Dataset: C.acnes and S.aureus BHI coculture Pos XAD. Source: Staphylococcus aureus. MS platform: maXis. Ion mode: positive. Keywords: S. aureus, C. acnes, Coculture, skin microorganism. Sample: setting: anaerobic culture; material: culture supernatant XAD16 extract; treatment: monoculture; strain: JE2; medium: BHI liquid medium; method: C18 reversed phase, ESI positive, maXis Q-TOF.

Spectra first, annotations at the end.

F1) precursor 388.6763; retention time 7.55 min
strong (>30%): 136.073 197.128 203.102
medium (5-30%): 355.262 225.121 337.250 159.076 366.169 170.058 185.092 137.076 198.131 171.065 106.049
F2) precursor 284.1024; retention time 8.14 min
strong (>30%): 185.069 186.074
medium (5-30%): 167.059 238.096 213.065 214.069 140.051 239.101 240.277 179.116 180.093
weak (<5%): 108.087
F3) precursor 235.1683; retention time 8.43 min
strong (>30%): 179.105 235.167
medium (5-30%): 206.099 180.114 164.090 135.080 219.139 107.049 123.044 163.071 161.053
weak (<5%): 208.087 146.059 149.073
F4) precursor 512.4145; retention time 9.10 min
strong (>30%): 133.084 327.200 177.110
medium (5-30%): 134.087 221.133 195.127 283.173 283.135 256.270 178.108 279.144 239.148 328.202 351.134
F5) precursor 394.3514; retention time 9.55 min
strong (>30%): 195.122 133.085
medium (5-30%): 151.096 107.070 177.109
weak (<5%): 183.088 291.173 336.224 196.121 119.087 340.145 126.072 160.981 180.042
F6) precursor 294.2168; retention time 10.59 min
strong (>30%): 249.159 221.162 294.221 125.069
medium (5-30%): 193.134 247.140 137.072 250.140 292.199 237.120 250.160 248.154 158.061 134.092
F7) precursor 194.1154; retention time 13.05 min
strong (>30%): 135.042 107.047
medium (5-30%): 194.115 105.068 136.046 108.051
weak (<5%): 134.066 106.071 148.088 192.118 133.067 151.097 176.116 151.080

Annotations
F1 (388.6763): No annotation.
F2 (284.1024): Likely formula C15H13N3O3 ([M+H]+, ion C15H14N3O3+). Class: Indoles and derivatives.
Ranked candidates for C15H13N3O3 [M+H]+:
2-(9H-pyrido[3,4-b]indole-3-carbonylamino)propanoic acid, CC(NC(=O)c1cc2c(cn1)[nH]c1ccccc12)C(=O)O (0.51)
CC(NC(=O)c1nccc2c1[nH]c1ccccc12)C(=O)O (in silico) (0.08)
something else (0.41)
Fragment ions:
167.059 = C11H7N2+ (C4H7NO3 lost)
185.069 = C11H9N2O+ (C4H5NO2 lost)
213.065 = C12H9N2O2+ (C3H5NO lost)
238.096 = C14H12N3O+ (CH2O2 lost)
F3 (235.1683): Likely formula C15H22O2 ([M+H]+, ion C15H23O2+). (p = 0.98).
Fragment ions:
107.049 = C7H7O+ (C8H16O lost)
123.044 = C7H7O2+ (C8H16 lost)
135.080 = C9H11O+ (C6H12O lost)
179.105 = C11H15O2+ (C4H8 lost)
235.167 = C15H23O2+ (precursor)
F4 (512.4145): Likely formula C26H54O8 ([M+NH4]+, ion C26H58NO8+). Class: Organooxygen compounds. (p = 0.91).
Ranked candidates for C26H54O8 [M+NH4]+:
Dodecylheptaglycol, CCCCCCCCCCCCOCCOCCOCCOCCOCCOCCOCCO (0.38)
CCCCCCCCCCC(C)OCCOCCOCCOCCOCCOCCOCCO (in silico) (0.04)
CCCCCCCC(CCCC)OCCOCCOCCOCCOCCOCCOCCO (0.04)
something else (0.54)
Fragment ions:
133.084 = C6H13O3+
177.110 = C8H17O4+
239.148 = C10H23O6+
283.173 = C12H27O7+
327.200 = C14H31O8+ (C12H27N lost)
F5 (394.3514): Likely formula C21H44O5 ([M+NH4]+, ion C21H48NO5+). Class: Organooxygen compounds. (p = 0.94).
Ranked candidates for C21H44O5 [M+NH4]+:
2-[2-[2-(2-tridecoxyethoxy)ethoxy]ethoxy]ethanol, CCCCCCCCCCCCCOCCOCCOCCOCCO (0.43)
2-[2-[2-(2-tridecan-7-yloxyethoxy)ethoxy]ethoxy]ethanol, CCCCCCC(CCCCCC)OCCOCCOCCOCCO (0.03)
CCCCCCCCCCCC(C)OCCOCCOCCOCCO (in silico) (0.03)
something else (0.51)
Fragment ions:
107.070 = C4H11O3+
151.096 = C6H15O4+
195.122 = C8H19O5+ (C13H29N lost)
F6 (294.2168): Unknown.
F7 (194.1154): Composition C11H16NO2+; not identified further. (p = 0.92).
Fragment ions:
105.068 = C8H9+ (C3H7NO2 lost)
107.047 = C7H7O+ (C4H9NO lost)
135.042 = C8H7O2+ (C3H9N lost)
194.115 = C11H16NO2+ (precursor)
